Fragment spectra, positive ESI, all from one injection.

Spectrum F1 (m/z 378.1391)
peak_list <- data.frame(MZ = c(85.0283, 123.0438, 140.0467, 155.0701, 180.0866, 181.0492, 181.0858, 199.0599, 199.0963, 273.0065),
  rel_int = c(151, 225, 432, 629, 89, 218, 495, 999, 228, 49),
  ann = c("C4H5O2+", "C7H7O2+", "C7H8O3+•", "C8H11O3+", "C6H14NO5+", "C9H9O4+", "C10H13O3+", "C9H11O5+", "C10H15O4+", NA))
Result: Glucosyringic acid, COc1cc(C(=O)O)cc(OC)c1OC1OC(CO)C(O)C(O)C1O or a close isomer (C15H20O10, [M+NH4]+). Class: Tannins. Estimated probability 0.94. RT 0.7 min.
Structure candidates for C15H20O10 [M+NH4]+, most likely first: Glucosyringic acid, COc1cc(C(=O)O)cc(OC)c1OC1OC(CO)C(O)C(O)C1O: 35% | Benzoic acid + 1O, 2MeO, O-Hex, COc1cc(C(=O)OC2OC(CO)C(O)C(O)C2O)cc(OC)c1O: 18% | none of these: 47%

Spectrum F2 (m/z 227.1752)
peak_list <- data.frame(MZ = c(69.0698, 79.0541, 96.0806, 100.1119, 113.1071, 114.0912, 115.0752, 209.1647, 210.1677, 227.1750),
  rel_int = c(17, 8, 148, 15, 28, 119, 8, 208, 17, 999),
  ann = c("C5H9+", "C6H7+", "C6H10N+", "C6H14N+", "C6H13N2+", "C6H12NO+", NA, "C12H21N2O+", NA, "C12H23N2O2+ (precursor)"))
Result: The ion is C12H23N2O2+. Estimated probability 0.99. RT 0.8 min.

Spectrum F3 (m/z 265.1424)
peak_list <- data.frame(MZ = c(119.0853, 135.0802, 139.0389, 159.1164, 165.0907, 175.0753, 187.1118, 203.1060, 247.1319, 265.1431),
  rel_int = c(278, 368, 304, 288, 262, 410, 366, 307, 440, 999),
  ann = c("C9H11+", "C9H11O+", "C7H7O3+", "C12H15+", "C10H13O2+", "C11H11O2+", "C13H15O+", "C13H15O2+", "C15H19O3+", "C15H21O4+ (precursor)"))
Result: C15H21O4+; most likely C15H20O4 as [M+H]+. No structure assigned. Estimated probability 0.82. RT 0.8 min.

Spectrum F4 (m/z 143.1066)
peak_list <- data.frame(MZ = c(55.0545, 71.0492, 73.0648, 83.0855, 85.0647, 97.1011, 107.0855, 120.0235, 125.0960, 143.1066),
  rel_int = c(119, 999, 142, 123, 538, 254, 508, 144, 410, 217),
  ann = c("C4H7+", "C4H7O+", "C4H9O+", "C6H11+", "C5H9O+", "C7H13+", "C8H11+", NA, NA, "C8H15O2+ (precursor)"))
Result: The ion is C8H15O2+. Estimated probability 1.00. RT 0.8 min.

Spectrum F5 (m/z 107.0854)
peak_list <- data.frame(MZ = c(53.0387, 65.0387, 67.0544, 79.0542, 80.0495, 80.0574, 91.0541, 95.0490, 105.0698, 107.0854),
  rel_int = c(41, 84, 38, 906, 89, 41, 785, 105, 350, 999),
  ann = c("C4H5+", "C5H5+", "C5H7+", "C6H7+", NA, NA, "C7H7+", NA, NA, "C8H11+ (precursor)"))
Result: The ion is C8H11+. Estimated probability 1.00. RT 0.7 min.

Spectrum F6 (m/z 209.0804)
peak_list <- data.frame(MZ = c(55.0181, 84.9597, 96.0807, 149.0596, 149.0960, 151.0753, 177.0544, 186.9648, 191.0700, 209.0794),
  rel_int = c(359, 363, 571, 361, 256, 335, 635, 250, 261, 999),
  ann = c("C3H3O+", NA, NA, "C9H9O2+", NA, "C9H11O2+", "C10H9O3+", NA, "C11H11O3+", "C11H13O4+ (precursor)"))
Result: The ion is C11H13O4+. Estimated probability 1.00. RT 0.9 min.
Structure candidates, most likely first: Genipin, COC(=O)C1=COC(O)C2C(CO)=CCC12 as [M+H-H2O]+: 26% | COC(=O)C1=COC2OCC3=CCC1C32 as [M+H]+: 11% | none of these: 63%

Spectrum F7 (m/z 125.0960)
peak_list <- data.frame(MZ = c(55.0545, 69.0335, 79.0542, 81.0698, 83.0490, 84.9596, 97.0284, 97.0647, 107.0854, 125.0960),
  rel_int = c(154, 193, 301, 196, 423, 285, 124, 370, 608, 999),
  ann = c("C4H7+", "C4H5O+", "C6H7+", "C6H9+", "C5H7O+", NA, NA, "C6H9O+", "C8H11+", NA))
Result: The ion is C8H13O+. Possibly formed in the source. Estimated probability 1.00. RT 0.7 min.

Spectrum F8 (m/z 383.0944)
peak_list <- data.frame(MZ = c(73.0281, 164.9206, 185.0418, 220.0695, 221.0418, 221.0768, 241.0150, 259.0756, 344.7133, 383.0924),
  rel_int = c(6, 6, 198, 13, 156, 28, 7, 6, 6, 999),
  ann = c(NA, NA, "C6H10NaO5+", NA, "C9H10NaO5+", NA, NA, NA, NA, "C15H20NaO10+ (precursor)"))
Result: C15H20NaO10+; most likely C15H20O10 as [M+Na]+. No structure assigned. Estimated probability 0.95. RT 0.9 min.
Structure candidates for C15H20O10 [M+Na]+, most likely first: Benzoic acid + 1O, 2MeO, O-Hex, COc1cc(C(=O)OC2OC(CO)C(O)C(O)C2O)cc(OC)c1O: 4% | Glucosyringic acid, COc1cc(C(=O)O)cc(OC)c1OC1OC(CO)C(O)C(O)C1O: 4% | COc1cc(C(=O)OC2OC(CO)C(O)C(O)C2O)cc(O)c1OC: 3% | none of these: 89%

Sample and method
Source given for the study: built environment
Instrument: Q Exactive
Study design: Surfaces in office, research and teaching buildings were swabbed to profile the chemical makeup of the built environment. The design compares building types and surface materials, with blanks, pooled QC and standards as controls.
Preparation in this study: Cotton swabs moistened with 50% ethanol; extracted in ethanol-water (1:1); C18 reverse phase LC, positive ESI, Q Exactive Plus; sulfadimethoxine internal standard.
Material: linoleum surface swab
Method: C18 positive ESI Q Exactive Plus
Extract: 50% ethanol
Setting: office building
Surface location: floor_addIfOfficeOrLab
Dataset: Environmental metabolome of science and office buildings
Keywords: built environment
MassIVE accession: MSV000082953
